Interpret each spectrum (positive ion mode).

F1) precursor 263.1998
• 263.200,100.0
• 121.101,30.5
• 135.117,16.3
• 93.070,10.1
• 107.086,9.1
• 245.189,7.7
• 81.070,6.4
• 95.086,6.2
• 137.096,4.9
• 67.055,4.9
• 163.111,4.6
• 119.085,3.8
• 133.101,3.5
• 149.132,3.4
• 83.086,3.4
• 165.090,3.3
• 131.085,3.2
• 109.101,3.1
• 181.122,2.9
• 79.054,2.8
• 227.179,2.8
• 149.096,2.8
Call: Ion formula C17H27O2+; adduct and structure open. (p = 1.00). tR 11.2 min.
Peak assignments: 67.055: C5H7+; 79.054: C6H7+; 81.070: C6H9+; 83.086: C6H11+; 93.070: C7H9+; 95.086: C7H11+; 107.086: C8H11+; 109.101: C8H13+; 119.085: C9H11+; 121.101: C9H13+; 131.085: C10H11+; 133.101: C10H13+; 135.117: C10H15+; 137.096: C9H13O+; 149.096: C10H13O+; 149.132: C11H17+; 163.111: C11H15O+; 165.090: C10H13O2+ (C7H14 lost); 181.122: C11H17O2+ (C6H10 lost); 227.179: C17H23+ (2 H2O lost); 245.189: C17H25O+ (H2O lost); 263.200: C17H27O2+ precursor

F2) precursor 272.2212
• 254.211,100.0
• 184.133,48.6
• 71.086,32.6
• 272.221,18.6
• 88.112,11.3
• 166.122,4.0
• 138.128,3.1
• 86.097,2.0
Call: Ion C15H30NO3+, likely [M+H]+ of C15H29NO3; structure open. Likely class: Fatty Acyls. (p = 0.99). tR 11.3 min.
Peak assignments: 71.086: C5H11+; 88.112: C5H14N+; 184.133: C10H18NO2+ (C5H12O lost); 254.211: C15H28NO2+ (H2O lost); 272.221: C15H30NO3+ precursor
Chance of each structure for C15H29NO3 [M+H]+: CCC(C)CNC(=O)CCCCCCCCC(=O)O (in silico): 18%; CCCCCNC(=O)CCCCCCCCC(=O)O (in silico): 5%; not listed: 77%

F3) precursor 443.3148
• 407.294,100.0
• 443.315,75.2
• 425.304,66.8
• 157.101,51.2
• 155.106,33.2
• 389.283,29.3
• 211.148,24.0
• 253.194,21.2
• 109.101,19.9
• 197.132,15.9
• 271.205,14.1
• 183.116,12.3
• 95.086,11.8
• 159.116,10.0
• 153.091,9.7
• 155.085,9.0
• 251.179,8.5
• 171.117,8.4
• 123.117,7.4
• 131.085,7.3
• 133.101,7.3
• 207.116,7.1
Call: Ion C28H43O4+, likely [M+H]+ of C28H42O4; structure open. Likely class: Steroids and steroid derivatives. (p = 0.79). tR 11.4 min.
Peak assignments: 95.086: C7H11+; 109.101: C8H13+; 123.117: C9H15+; 131.085: C10H11+; 133.101: C10H13+; 153.091: C9H13O2+; 155.085: C12H11+; 155.106: C9H15O2+; 157.101: C12H13+; 159.116: C12H15+; 171.117: C13H15+; 183.116: C14H15+; 197.132: C15H17+; 207.116: C16H15+; 211.148: C16H19+; 251.179: C19H23+; 253.194: C19H25+; 271.205: C19H27O+; 389.283: C28H37O+ (3 H2O lost); 407.294: C28H39O2+ (2 H2O lost); 425.304: C28H41O3+ (H2O lost); 443.315: C28H43O4+ precursor

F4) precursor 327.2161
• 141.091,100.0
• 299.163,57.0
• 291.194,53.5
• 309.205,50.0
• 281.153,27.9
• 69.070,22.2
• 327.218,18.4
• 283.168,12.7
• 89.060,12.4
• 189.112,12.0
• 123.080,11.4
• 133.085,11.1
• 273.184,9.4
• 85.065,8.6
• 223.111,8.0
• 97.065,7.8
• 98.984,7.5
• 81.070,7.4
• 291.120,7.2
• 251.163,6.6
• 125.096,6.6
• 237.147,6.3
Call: Ion formula C18H31O5+; adduct and structure open. (p = 0.93). tR 11.5 min.
Peak assignments: 69.070: C5H9+; 81.070: C6H9+; 85.065: C5H9O+; 97.065: C6H9O+; 123.080: C8H11O+; 125.096: C8H13O+; 141.091: C8H13O2+; 189.112: C9H17O4+; 237.147: C14H21O3+ (C4H10O2 lost); 251.163: C15H23O3+ (C3H8O2 lost); 291.194: C18H27O3+ (2 H2O lost); 309.205: C18H29O4+ (H2O lost); 327.218: C18H31O5+ precursor

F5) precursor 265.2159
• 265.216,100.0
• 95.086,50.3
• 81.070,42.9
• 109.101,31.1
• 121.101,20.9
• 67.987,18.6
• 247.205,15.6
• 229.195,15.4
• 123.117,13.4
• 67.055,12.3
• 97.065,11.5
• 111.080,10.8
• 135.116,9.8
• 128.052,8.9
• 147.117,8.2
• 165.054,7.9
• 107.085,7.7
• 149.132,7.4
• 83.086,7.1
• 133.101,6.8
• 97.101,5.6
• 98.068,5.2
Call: Ion formula C17H29O2+; adduct and structure open. Likely class: Fatty Acyls. (p = 1.00). tR 11.7 min.
Peak assignments: 67.055: C5H7+; 81.070: C6H9+; 83.086: C6H11+; 95.086: C7H11+; 97.065: C6H9O+; 97.101: C7H13+; 107.085: C8H11+; 109.101: C8H13+; 111.080: C7H11O+; 121.101: C9H13+; 123.117: C9H15+; 133.101: C10H13+; 135.116: C10H15+; 147.117: C11H15+; 149.132: C11H17+; 229.195: C17H25+ (2 H2O lost); 247.205: C17H27O+ (H2O lost); 265.216: C17H29O2+ precursor

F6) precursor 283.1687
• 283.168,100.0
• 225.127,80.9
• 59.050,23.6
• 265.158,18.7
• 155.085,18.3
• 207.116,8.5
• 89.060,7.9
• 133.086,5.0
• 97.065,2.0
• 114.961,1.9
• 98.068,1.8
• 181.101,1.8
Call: Best ion formula, uncertain: C19H23O2+. (p = 0.70). tR 11.7 min.
Peak assignments: 59.050: C3H7O+; 155.085: C12H11+; 207.116: C16H15+ (C3H8O2 lost); 225.127: C16H17O+ (C3H6O lost); 265.158: C19H21O+ (H2O lost); 283.168: C19H23O2+ precursor

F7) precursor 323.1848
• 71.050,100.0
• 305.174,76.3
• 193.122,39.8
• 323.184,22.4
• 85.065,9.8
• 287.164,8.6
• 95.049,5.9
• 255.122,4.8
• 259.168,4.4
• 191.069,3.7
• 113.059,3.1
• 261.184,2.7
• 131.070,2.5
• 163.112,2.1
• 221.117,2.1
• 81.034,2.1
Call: Ion formula C18H27O5+; adduct and structure open. (p = 1.00). tR 11.8 min.
Peak assignments: 71.050: C4H7O+; 85.065: C5H9O+; 95.049: C6H7O+; 193.122: C12H17O2+; 255.122: C13H19O5+ (C5H8 lost); 287.164: C18H23O3+ (2 H2O lost); 305.174: C18H25O4+ (H2O lost); 323.184: C18H27O5+ precursor

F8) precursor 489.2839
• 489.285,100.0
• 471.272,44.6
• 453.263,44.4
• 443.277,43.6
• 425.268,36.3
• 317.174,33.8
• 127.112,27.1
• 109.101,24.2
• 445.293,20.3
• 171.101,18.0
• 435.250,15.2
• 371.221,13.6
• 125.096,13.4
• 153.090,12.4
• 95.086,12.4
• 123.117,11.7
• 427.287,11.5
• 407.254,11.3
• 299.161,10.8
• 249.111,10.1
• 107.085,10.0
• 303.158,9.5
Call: Ion formula C28H41O7+; adduct and structure open. Likely class: Steroids and steroid derivatives. (p = 0.98). tR 12.0 min.
Peak assignments: 95.086: C7H11+; 107.085: C8H11+; 109.101: C8H13+; 123.117: C9H15+; 125.096: C8H13O+; 127.112: C8H15O+; 153.090: C9H13O2+; 171.101: C9H15O3+; 249.111: C14H17O4+; 303.158: C18H23O4+; 317.174: C19H25O4+; 371.221: C23H31O4+; 425.268: C27H37O4+ (CH2O2 + H2O lost); 445.293: C27H41O5+ (CO2 lost); 453.263: C28H37O5+ (2 H2O lost); 471.272: C28H39O6+ (H2O lost); 489.285: C28H41O7+ precursor

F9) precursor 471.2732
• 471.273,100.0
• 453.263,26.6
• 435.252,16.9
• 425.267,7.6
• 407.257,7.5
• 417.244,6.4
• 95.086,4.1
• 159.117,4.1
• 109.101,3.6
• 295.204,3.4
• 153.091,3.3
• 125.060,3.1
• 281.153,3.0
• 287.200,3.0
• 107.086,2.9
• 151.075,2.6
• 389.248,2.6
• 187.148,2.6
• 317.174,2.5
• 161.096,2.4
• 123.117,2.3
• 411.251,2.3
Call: Ion formula C28H39O6+; adduct and structure open. Likely class: Steroids and steroid derivatives. (p = 1.00). tR 12.0 min.
Peak assignments: 95.086: C7H11+; 107.086: C8H11+; 109.101: C8H13+; 123.117: C9H15+; 125.060: C7H9O2+; 151.075: C9H11O2+; 153.091: C9H13O2+; 159.117: C12H15+; 161.096: C11H13O+; 187.148: C14H19+; 281.153: C19H21O2+; 287.200: C19H27O2+; 317.174: C19H25O4+; 389.248: C27H33O2+ (CH6O4 lost); 407.257: C27H35O3+ (CH2O2 + H2O lost); 425.267: C27H37O4+ (CH2O2 lost); 435.252: C28H35O4+ (2 H2O lost); 453.263: C28H37O5+ (H2O lost); 471.273: C28H39O6+ precursor

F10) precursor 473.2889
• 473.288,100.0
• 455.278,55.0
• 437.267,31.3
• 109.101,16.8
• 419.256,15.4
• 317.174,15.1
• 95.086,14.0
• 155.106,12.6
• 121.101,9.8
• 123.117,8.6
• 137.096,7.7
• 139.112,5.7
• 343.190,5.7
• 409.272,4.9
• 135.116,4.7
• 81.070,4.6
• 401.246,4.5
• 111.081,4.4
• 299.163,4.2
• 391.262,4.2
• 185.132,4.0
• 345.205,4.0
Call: Ion formula C28H41O6+; adduct and structure open. (p = 0.95). tR 12.1 min.
Peak assignments: 81.070: C6H9+; 95.086: C7H11+; 109.101: C8H13+; 111.081: C7H11O+; 121.101: C9H13+; 123.117: C9H15+; 135.116: C10H15+; 137.096: C9H13O+; 139.112: C9H15O+; 155.106: C9H15O2+; 185.132: C14H17+; 299.163: C19H23O3+; 317.174: C19H25O4+; 343.190: C21H27O4+; 345.205: C21H29O4+; 391.262: C27H35O2+ (CH6O4 lost); 401.246: C28H33O2+ (H8O4 lost); 409.272: C27H37O3+ (CH2O2 + H2O lost); 437.267: C28H37O4+ (2 H2O lost); 455.278: C28H39O5+ (H2O lost); 473.288: C28H41O6+ precursor

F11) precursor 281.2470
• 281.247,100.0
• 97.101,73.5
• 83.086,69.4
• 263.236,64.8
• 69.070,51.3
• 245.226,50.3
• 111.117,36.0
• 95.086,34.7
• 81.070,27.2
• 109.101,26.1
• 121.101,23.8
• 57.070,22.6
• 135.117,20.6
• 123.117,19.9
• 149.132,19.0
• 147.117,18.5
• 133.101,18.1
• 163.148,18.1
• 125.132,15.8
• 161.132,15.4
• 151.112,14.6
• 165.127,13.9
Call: Ion formula C18H33O2+; adduct and structure open. Likely class: Fatty Acyls. (p = 1.00). tR 12.2 min.
Peak assignments: 57.070: C4H9+; 69.070: C5H9+; 81.070: C6H9+; 83.086: C6H11+; 95.086: C7H11+; 97.101: C7H13+; 109.101: C8H13+; 111.117: C8H15+; 121.101: C9H13+; 123.117: C9H15+; 125.132: C9H17+; 133.101: C10H13+; 135.117: C10H15+; 147.117: C11H15+; 149.132: C11H17+; 151.112: C10H15O+; 163.148: C12H19+; 165.127: C11H17O+; 245.226: C18H29+ (2 H2O lost); 263.236: C18H31O+ (H2O lost); 281.247: C18H33O2+ precursor

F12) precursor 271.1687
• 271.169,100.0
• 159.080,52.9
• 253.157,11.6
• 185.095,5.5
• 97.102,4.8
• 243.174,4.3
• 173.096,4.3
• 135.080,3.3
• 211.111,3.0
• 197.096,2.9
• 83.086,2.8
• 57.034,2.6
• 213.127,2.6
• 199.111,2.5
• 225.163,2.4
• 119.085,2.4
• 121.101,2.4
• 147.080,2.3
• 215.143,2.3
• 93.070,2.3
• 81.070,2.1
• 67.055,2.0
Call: Ion formula C18H23O2+; adduct and structure open. (p = 1.00). tR 12.3 min.
Peak assignments: 57.034: C3H5O+; 81.070: C6H9+; 83.086: C6H11+; 93.070: C7H9+; 97.102: C7H13+; 119.085: C9H11+; 121.101: C9H13+; 135.080: C9H11O+; 147.080: C10H11O+; 159.080: C11H11O+; 173.096: C12H13O+ (C6H10O lost); 185.095: C13H13O+ (C5H10O lost); 197.096: C14H13O+ (C4H10O lost); 199.111: C14H15O+ (C4H8O lost); 211.111: C15H15O+ (C3H8O lost); 213.127: C15H17O+ (C3H6O lost); 215.143: C15H19O+ (C3H4O lost); 225.163: C17H21+ (CH2O2 lost); 243.174: C17H23O+ (CO lost); 271.169: C18H23O2+ precursor

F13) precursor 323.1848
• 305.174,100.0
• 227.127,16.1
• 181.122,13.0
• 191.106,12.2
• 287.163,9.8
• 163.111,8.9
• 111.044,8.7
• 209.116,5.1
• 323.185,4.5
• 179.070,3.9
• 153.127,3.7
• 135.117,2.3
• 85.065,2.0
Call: Ion C18H27O5+, likely [M+H]+ of C18H26O5; structure open. (p = 0.86). tR 12.3 min.
Peak assignments: 111.044: C6H7O2+; 163.111: C11H15O+; 181.122: C11H17O2+; 191.106: C12H15O2+; 209.116: C12H17O3+; 227.127: C12H19O4+ (C6H8O lost); 305.174: C18H25O4+ (H2O lost); 323.185: C18H27O5+ precursor

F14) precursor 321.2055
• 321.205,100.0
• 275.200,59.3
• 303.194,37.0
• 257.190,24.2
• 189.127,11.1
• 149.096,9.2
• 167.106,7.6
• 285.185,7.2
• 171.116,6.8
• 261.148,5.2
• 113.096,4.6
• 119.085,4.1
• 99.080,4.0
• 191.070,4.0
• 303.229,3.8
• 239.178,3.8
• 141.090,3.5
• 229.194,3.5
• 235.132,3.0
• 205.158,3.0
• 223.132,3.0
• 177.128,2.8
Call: Ion C19H29O4+, likely [M+H]+ of C19H28O4; structure open. (p = 0.83). tR 12.3 min.
Peak assignments: 99.080: C6H11O+; 113.096: C7H13O+; 119.085: C9H11+; 141.090: C8H13O2+; 149.096: C10H13O+; 167.106: C10H15O2+; 171.116: C13H15+; 177.128: C12H17O+; 189.127: C13H17O+; 191.070: C11H11O3+; 205.158: C14H21O+; 223.132: C13H19O3+ (C6H10O lost); 229.194: C17H25+ (C2H4O4 lost); 235.132: C14H19O3+ (C5H10O lost); 257.190: C18H25O+ (CH2O2 + H2O lost); 261.148: C16H21O3+ (C3H8O lost); 275.200: C18H27O2+ (CH2O2 lost); 285.185: C19H25O2+ (2 H2O lost); 303.194: C19H27O3+ (H2O lost); 321.205: C19H29O4+ precursor

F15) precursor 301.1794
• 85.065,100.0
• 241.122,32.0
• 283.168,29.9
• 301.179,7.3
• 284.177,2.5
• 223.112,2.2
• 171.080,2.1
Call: Ion C19H25O3+, likely [M+H]+ of C19H24O3; structure open. (p = 0.86). tR 12.4 min.
Peak assignments: 85.065: C5H9O+; 241.122: C16H17O2+ (C3H8O lost); 283.168: C19H23O2+ (H2O lost); 301.179: C19H25O3+ precursor

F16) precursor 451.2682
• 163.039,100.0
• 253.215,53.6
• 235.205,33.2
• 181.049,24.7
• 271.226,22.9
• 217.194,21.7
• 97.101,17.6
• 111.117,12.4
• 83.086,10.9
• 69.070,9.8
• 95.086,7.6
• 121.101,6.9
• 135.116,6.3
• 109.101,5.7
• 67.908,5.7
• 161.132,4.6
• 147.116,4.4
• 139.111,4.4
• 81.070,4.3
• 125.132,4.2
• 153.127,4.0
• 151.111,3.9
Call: Ion C25H39O7+, likely [M+H]+ of C25H38O7; structure open. (p = 0.99). tR 12.5 min.
Peak assignments: 69.070: C5H9+; 81.070: C6H9+; 83.086: C6H11+; 95.086: C7H11+; 97.101: C7H13+; 109.101: C8H13+; 111.117: C8H15+; 121.101: C9H13+; 125.132: C9H17+; 135.116: C10H15+; 139.111: C9H15O+; 147.116: C11H15+; 161.132: C12H17+; 163.039: C9H7O3+; 181.049: C9H9O4+; 217.194: C16H25+; 235.205: C16H27O+; 253.215: C16H29O2+; 271.226: C16H31O3+
Chance of each structure for C25H38O7 [M+H]+: O=C(O)CCCCCCCCC(CCCCCCO)OC(=O)C=Cc1ccc(O)c(O)c1 (in silico): 11%; not listed: 89%

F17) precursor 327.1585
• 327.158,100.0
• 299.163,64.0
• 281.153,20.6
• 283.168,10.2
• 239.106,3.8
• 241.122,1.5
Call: Ion formula C20H23O4+; adduct and structure open. (p = 1.00). tR 12.6 min.
Peak assignments: 239.106: C16H15O2+ (C4H8O2 lost); 281.153: C19H21O2+ (CH2O2 lost); 283.168: C19H23O2+ (CO2 lost); 299.163: C19H23O3+ (CO lost); 327.158: C20H23O4+ precursor
Chance of each structure for C20H22O4 [M+H]+: triptonolide, CC(C)c1ccc2c(c1O)C(=O)CC1C3=C(CCC21C)C(=O)OC3: 24%; CC(C)C1=CC2=CC3OC(=O)C4(C)CCC=C(C2=C(O)C1=O)C34C: 11%; CC(C)c1cc2c(cc1O)C1(C)CCCC3(C)C(=O)OC(=C31)C2=O: 9%; Triptoquinonide, CC(C)C1=CC(=O)C2=C(CCC3C4=C(CCC23C)C(=O)OC4)C1=O: 5%; not listed: 51%

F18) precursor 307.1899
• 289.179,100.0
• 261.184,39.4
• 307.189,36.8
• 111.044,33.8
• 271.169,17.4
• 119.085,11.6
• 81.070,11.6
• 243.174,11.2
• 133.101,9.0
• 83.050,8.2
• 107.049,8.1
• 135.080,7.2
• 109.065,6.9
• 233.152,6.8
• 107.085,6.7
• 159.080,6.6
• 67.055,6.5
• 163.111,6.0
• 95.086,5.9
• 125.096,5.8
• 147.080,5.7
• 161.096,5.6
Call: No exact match. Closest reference: FA 18:2;O3 ([M+H-2H2O]+ 293.2111), shifted by +13.9793 (+O -H2). That gives C18H27O4+. The formula is firmer than the structure. tR 12.7 min.
Peak assignments: 67.055: C5H7+; 81.070: C6H9+; 83.050: C5H7O+; 95.086: C7H11+; 107.049: C7H7O+; 107.085: C8H11+; 109.065: C7H9O+; 111.044: C6H7O2+; 119.085: C9H11+; 125.096: C8H13O+; 133.101: C10H13+; 135.080: C9H11O+; 147.080: C10H11O+; 159.080: C11H11O+; 161.096: C11H13O+; 163.111: C11H15O+; 243.174: C17H23O+ (CH2O2 + H2O lost); 261.184: C17H25O2+ (CH2O2 lost); 271.169: C18H23O2+ (2 H2O lost); 289.179: C18H25O3+ (H2O lost); 307.189: C18H27O4+ precursor

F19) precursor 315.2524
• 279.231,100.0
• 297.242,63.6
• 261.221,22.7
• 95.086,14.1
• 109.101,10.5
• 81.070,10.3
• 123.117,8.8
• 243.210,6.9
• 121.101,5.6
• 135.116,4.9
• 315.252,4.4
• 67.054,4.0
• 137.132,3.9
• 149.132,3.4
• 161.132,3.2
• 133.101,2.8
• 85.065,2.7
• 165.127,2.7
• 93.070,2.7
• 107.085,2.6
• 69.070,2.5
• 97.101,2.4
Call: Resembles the [M+H-H2O]+ spectrum of FA 18:2;O3 (m/z 311.2217); the precursor differs by +H4. That gives C18H35O4+. The formula is firmer than the structure. tR 12.7 min.
Peak assignments: 67.054: C5H7+; 69.070: C5H9+; 81.070: C6H9+; 93.070: C7H9+; 95.086: C7H11+; 97.101: C7H13+; 107.085: C8H11+; 109.101: C8H13+; 121.101: C9H13+; 123.117: C9H15+; 133.101: C10H13+; 135.116: C10H15+; 137.132: C10H17+; 149.132: C11H17+; 161.132: C12H17+; 165.127: C11H17O+; 243.210: C18H27+ (H8O4 lost); 261.221: C18H29O+ (3 H2O lost); 279.231: C18H31O2+ (2 H2O lost); 297.242: C18H33O3+ (H2O lost); 315.252: C18H35O4+ precursor

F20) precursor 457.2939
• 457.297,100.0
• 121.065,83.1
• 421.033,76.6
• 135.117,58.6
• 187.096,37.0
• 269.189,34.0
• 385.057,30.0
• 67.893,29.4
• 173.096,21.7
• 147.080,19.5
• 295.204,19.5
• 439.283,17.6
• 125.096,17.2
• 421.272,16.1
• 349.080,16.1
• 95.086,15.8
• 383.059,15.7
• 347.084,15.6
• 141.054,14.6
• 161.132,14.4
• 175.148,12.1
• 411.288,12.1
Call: Ion formula C28H41O5+; adduct and structure open. (p = 0.98). tR 12.7 min.
Peak assignments: 95.086: C7H11+; 121.065: C8H9O+; 125.096: C8H13O+; 135.117: C10H15+; 141.054: C7H9O3+; 147.080: C10H11O+; 161.132: C12H17+; 173.096: C12H13O+; 175.148: C13H19+; 187.096: C9H15O4+; 269.189: C19H25O+; 295.204: C21H27O+; 411.288: C27H39O3+ (CH2O2 lost); 439.283: C28H39O4+ (H2O lost); 457.297: C28H41O5+ precursor

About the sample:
Species: Solanum caavurana
Mass spectrometer: Q Exactive Plus
Preparation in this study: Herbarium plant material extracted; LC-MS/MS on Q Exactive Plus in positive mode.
Method: positive mode, Q Exactive Plus
Material: herbarium plant specimen
Study: RFA Herbarium Solanum samples 2018
Repository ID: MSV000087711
